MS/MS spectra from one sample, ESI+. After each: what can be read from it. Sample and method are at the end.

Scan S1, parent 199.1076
vs (> 50 %) at m/z 199.108 [precursor], 153.102 [C8H13N2O+ (CH2O2 lost)], 125.071 [C6H9N2O+ (C3H6O2 lost)].
s (15–50 %) at m/z 181.097 [C9H13N2O2+ (H2O lost)].
m (4–15 %) at m/z 171.113 [C8H15N2O2+ (CO lost)], 97.076 [C5H9N2+ (C4H6O3 lost)], 84.045 [C4H6NO+ (C5H9NO2 lost)].
w (≤ 4 %) at m/z 153.054, 139.075, 139.039, 125.003, 121.065, 114.055, 111.044, 106.993, 98.060, 97.065, 95.086, 95.050, 93.070.
Annotation: Ion formula C9H15N2O3+; adduct and structure open. (p = 1.00). It comes off at 1.0 min.

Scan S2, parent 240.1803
vs (> 50 %) at m/z 195.123 [C8H19O5+ (C2H7N lost)], 89.060 [C4H9O2+ (C6H17NO3 lost)].
s (15–50 %) at m/z 133.086, 85.029 [C4H5O2+ (C6H21NO3 lost)].
m (4–15 %) at m/z 177.112 [C8H17O4+ (C2H9NO lost)], 151.097 [C6H15O4+ (C4H11NO lost)], 145.050, 127.039, 117.055 [C5H9O3+ (C5H17NO2 lost)], 107.071 [C4H11O3+ (C6H15NO2 lost)], 103.039 [C4H7O3+ (C6H19NO2 lost)], 99.045 [C5H7O2+ (C5H19NO3 lost)], 97.029 [C5H5O2+ (C5H21NO3 lost)], 90.064, 84.960.
w (≤ 4 %) at m/z 240.178, 234.963, 222.076, 216.950, 177.077, 123.117, 109.029.
Annotation: C10H26NO5+; most likely C10H22O5 as [M+NH4]+. No structure assigned. Likely class: Organooxygen compounds. (p = 0.91). It comes off at 1.0 min.
Chance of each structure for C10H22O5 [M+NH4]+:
  3,6,9,12-Tetraoxatetradecan-1-ol, CCOCCOCCOCCOCCO: 0.43
  other: 0.57

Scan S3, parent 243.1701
vs (> 50 %) at m/z 243.170 [precursor], 226.144 [C12H20NO3+ (NH3 lost)], 225.160 [C12H21N2O2+ (H2O lost)], 98.097 [C6H12N+ (C6H11NO3 lost)].
s (15–50 %) at m/z 207.149 [C12H19N2O+ (2 H2O lost)], 196.133 [C11H18NO2+ (CH5NO lost)], 81.070 [C6H9+ (C6H14N2O3 lost)].
m (4–15 %) at m/z 214.145 [C11H20NO3+ (CH3N lost)], 208.134 [C12H18NO2+ (H2O + NH3 lost)], 116.107 [C6H14NO+ (C6H9NO2 lost)], 115.123 [C6H15N2+ (C6H8O3 lost)], 111.044 [C6H7O2+ (C6H16N2O lost)], 84.082 [C5H10N+ (C7H13NO3 lost)], 79.055 [C6H7+ (C6H16N2O3 lost)].
w (≤ 4 %) at m/z 197.131, 197.094, 183.080, 180.138, 178.123, 168.139, 128.071, 112.077, 99.081, 95.087, 95.050, 86.097.
Annotation: Ion formula C12H23N2O3+; adduct and structure open. (p = 0.99). It comes off at 1.1 min.

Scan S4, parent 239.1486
vs (> 50 %) at m/z 123.117 [C9H15+ (CH8O6 lost)], 89.060 [C4H9O2+ (C6H14O4 lost)].
s (15–50 %) at m/z 166.086, 133.086 [C6H13O3+ (C4H10O3 lost)].
m (4–15 %) at m/z 239.149 [precursor], 81.070 [C6H9+ (C4H14O6 lost)].
w (≤ 4 %) at m/z 222.148, 195.122, 179.069, 177.113, 151.096, 107.071, 87.045.
Annotation: Ion formula C10H23O6+; adduct and structure open. Likely class: Organooxygen compounds. May be an in-source fragment. (p = 0.99). It comes off at 1.5 min.

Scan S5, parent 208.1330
vs (> 50 %) at m/z 208.133 [precursor], 149.060 [C9H9O2+ (C3H9N lost)].
m (4–15 %) at m/z 143.997, 107.049 [C7H7O+ (C5H11NO lost)], 102.055 [C4H8NO2+ (C8H10 lost)], 84.960.
w (≤ 4 %) at m/z 190.123, 184.970, 125.986, 105.070, 102.971.
Annotation: Ion formula C12H18NO2+; adduct and structure open. (p = 1.00). It comes off at 1.5 min.

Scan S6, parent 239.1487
vs (> 50 %) at m/z 166.086, 123.117 [C9H15+ (CH8O6 lost)], 89.060 [C4H9O2+ (C6H14O4 lost)].
s (15–50 %) at m/z 133.086 [C6H13O3+ (C4H10O3 lost)].
m (4–15 %) at m/z 81.070 [C6H9+ (C4H14O6 lost)].
w (≤ 4 %) at m/z 222.148, 195.122, 177.112, 151.096, 148.075, 95.086, 87.044.
Annotation: Ion formula C10H23O6+; adduct and structure open. Likely class: Organooxygen compounds. May be an in-source fragment. (p = 1.00). It comes off at 1.6 min.

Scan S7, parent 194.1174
vs (> 50 %) at m/z 194.118 [precursor], 135.044 [C8H7O2+ (C3H9N lost)].
m (4–15 %) at m/z 91.055 [C7H7+ (C4H9NO2 lost)].
w (≤ 4 %) at m/z 177.113, 176.107 [C11H14NO+ (H2O lost)], 170.973, 159.065, 149.060, 142.978, 136.087, 107.050 [C7H7O+ (C4H9NO lost)], 102.055, 101.024, 87.044.
Annotation: Ion formula C11H16NO2+; adduct and structure open. (p = 1.00). It comes off at 1.6 min.
Chance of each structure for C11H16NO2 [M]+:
  benzyl-(carboxymethyl)-dimethylazanium, C[N+](C)(CC(=O)O)Cc1ccccc1: 0.06
  (4-carboxyphenyl)methyl-trimethylazanium, C[N+](C)(C)Cc1ccc(C(=O)O)cc1: 0.04
  other: 0.90

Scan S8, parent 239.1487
vs (> 50 %) at m/z 123.117 [C9H15+ (CH8O6 lost)], 89.060 [C4H9O2+ (C6H14O4 lost)].
s (15–50 %) at m/z 166.086, 133.086 [C6H13O3+ (C4H10O3 lost)].
m (4–15 %) at m/z 81.070 [C6H9+ (C4H14O6 lost)].
w (≤ 4 %) at m/z 222.148, 195.123, 177.112, 151.096, 107.070.
Annotation: Ion formula C10H23O6+; adduct and structure open. May be an in-source fragment. (p = 0.99). It comes off at 1.7 min.

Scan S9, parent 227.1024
vs (> 50 %) at m/z 116.071 [C5H10NO2+ (C5H5NO2 lost)], 84.045 [C4H6NO+ (C6H9NO3 lost)].
s (15–50 %) at m/z 227.104 [precursor], 209.092 [C10H13N2O3+ (H2O lost)], 181.097 [C9H13N2O2+ (CH2O2 lost)].
m (4–15 %) at m/z 90.977.
Annotation: Tentative: PyroGlu-Pro (C10H14N2O4, [M+H]+), O=C1CCC(C(=O)N2CCCC2C(=O)O)N1, or a close isomer. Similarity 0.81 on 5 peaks. It comes off at 1.7 min.

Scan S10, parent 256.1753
vs (> 50 %) at m/z 239.149 [C10H23O6+ (NH3 lost)], 133.086 [C6H13O3+ from *CCOCCOCCO], 89.060 [C4H9O2+ from *CCOCCO].
m (4–15 %) at m/z 232.928, 195.123 [C8H19O5+ from *OCCOCCOCCOCCO], 177.112 [C8H17O4+ from *CCOCCOCCOCCO], 151.097 [C6H15O4+ from *OCCOCCOCCO].
w (≤ 4 %) at m/z 250.938, 204.933, 176.938, 87.044, 84.960.
Annotation: pentaethylene glycol, OCCOCCOCCOCCOCCO; C10H22O6, [M+NH4]+. No standard was run. Likely class: Organooxygen compounds. (p = 0.91). It comes off at 1.9 min.
Chance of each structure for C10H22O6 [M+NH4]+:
  pentaethylene glycol, OCCOCCOCCOCCOCCO: 0.91
  other: 0.09

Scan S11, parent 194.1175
vs (> 50 %) at m/z 194.117 [precursor].
s (15–50 %) at m/z 135.044 [C8H7O2+ (C3H9N lost)], 91.055 [C7H7+ (C4H9NO2 lost)].
m (4–15 %) at m/z 176.106 [C11H14NO+ (H2O lost)], 107.049 [C7H7O+ (C4H9NO lost)], 102.055 [C4H8NO2+ (C7H8 lost)], 101.023.
w (≤ 4 %) at m/z 177.114, 176.071, 170.973, 159.065, 158.861, 152.070, 149.968, 149.059 [C9H9O2+ (C2H7N lost)], 148.112 [C10H14N+ (CH2O2 lost)], 146.060, 141.969, 138.092, 136.087, 134.096, 130.863, 101.060 [C5H9O2+ (C6H7N lost)], 87.045.
Annotation: Ion formula C11H16NO2+; adduct and structure open. (p = 1.00). It comes off at 1.9 min.
Chance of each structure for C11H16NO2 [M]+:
  benzyl-(carboxymethyl)-dimethylazanium, C[N+](C)(CC(=O)O)Cc1ccccc1: 0.06
  (4-carboxyphenyl)methyl-trimethylazanium, C[N+](C)(C)Cc1ccc(C(=O)O)cc1: 0.04
  other: 0.90

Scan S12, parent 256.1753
vs (> 50 %) at m/z 239.149 [C10H23O6+ (NH3 lost)], 133.086 [C6H13O3+ from *CCOCCOCCO], 89.060 [C4H9O2+ from *CCOCCO].
m (4–15 %) at m/z 195.123 [C8H19O5+ from *OCCOCCOCCOCCO], 177.112 [C8H17O4+ from *CCOCCOCCOCCO], 151.097 [C6H15O4+ from *OCCOCCOCCO].
w (≤ 4 %) at m/z 232.928.
Annotation: pentaethylene glycol, OCCOCCOCCOCCOCCO; C10H22O6, [M+NH4]+. No standard was run. Likely class: Organooxygen compounds. (p = 0.91). It comes off at 2.0 min.
Chance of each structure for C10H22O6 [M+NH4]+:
  pentaethylene glycol, OCCOCCOCCOCCOCCO: 0.91
  other: 0.09

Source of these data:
Instrument: Q Exactive
Run type: blank
Method: C18 reverse phase, Q Exactive
Title: DOM samples from Aruba 2019
